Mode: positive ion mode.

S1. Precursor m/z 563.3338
strong (>30%): 86.0966 [C5H12N+] 168.1748 [C11H22N+]
medium (5-30%): 87.0968 112.1122 [C7H14N+] 275.1504 396.1667 [C20H22N5O4+] 397.1701 397.2599 [C23H33N4O2+] 423.2393 518.2766
weak (<5%): 169.1782
Assignment: C31H42N6O4, [M+H]+: CCN1C(C)(C)CC(Oc2ccc(C(=O)Nc3ccc(NC(=O)Nc4cc(C(C)(C)C)on4)cc3)nc2)CC1(C)C or an isomer (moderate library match). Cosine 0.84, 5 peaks.

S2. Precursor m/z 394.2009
strong (>30%): 135.1165 [C10H15+ from *C12CC3CC(CC(C3)C1)C2]
medium (5-30%): 120.0441 [C7H6NO+] 123.0437 [C7H7O2+ from *Cc1cc(O)ccc1O] 136.1218 272.1639 [C17H22NO2+ from *Nc1ccc(C(=O)OC23CC4CC(CC(C4)C2)C3)cc1]
weak (<5%): 257.1531 [C17H21O2+ from *c1ccc(C(=O)OC23CC4CC(CC(C4)C2)C3)cc1] 273.1674
Assignment: C24H27NO4, seen as [M+H]+. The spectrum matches Adaphostin, C12(OC(=O)c3ccc(NCc4cc(O)ccc4O)cc3)CC3CC(CC(C3)C1)C2 (MSI level 2). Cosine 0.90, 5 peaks.

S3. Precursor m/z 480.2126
strong (>30%): 148.1118 [C10H14N+] 166.1223 [C10H16NO+] 315.0968 [C16H15N2O5+]
medium (5-30%): 167.1257 316.1001 359.1229 [C18H19N2O6+]
weak (<5%): 149.1122 360.1262
Assignment: Level 2: Nicardipine | C26H29N3O6 | [M+H]+ | COC(=O)C1=C(C)NC(C)=C(C(=O)OCCN(C)Cc2ccccc2)C1c1cccc([N+](=O)[O-])c1 Ambiguous: COC(=O)C1=C(C)N=C(C)C(C(=O)OCCN(C)Cc2ccccc2)C1c1cccc([N+](=O)[O-])c1 fits too. Class: Organoheterocyclic compounds / Pyridines and derivatives. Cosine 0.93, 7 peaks.

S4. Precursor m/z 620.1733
strong (>30%): 125.1072 [C7H13N2+] 207.1854 [C13H23N2+] 413.9947 509.1848 521.0679 [C19H13F3N8O5P+ loss of C6H13N]
medium (5-30%): 83.0855 [C6H11+] 126.1105 208.1888 271.2055 279.1145 335.1767 401.1521 412.9999 414.9973 415.9925 438.9899 453.1223 510.1881 520.0731 [C20H14F3N7O5P+] 522.0711 523.0660 565.2471
Assignment: Level 4: C25H25F3N9O5P | [M+H]+.

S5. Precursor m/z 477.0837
strong (>30%): 432.0256 [C20H19BrNO3S+ loss of C2H7N] 434.0234
medium (5-30%): 323.0143 387.9995 [C18H15BrNO2S+ loss of C4H11NO] 389.9974 433.0288
Assignment: [M+H]+ of C22H25BrN2O3S: Arbidol, CCOC(=O)c1c(CSc2ccccc2)n(C)c2cc(Br)c(O)c(CN(C)C)c12, or an isomer much like it. Class: Indoles and derivatives.
Ranked candidates for C22H25BrN2O3S [M+H]+: Arbidol, CCOC(=O)c1c(CSc2ccccc2)n(C)c2cc(Br)c(O)c(CN(C)C)c12 0.47; not listed 0.53
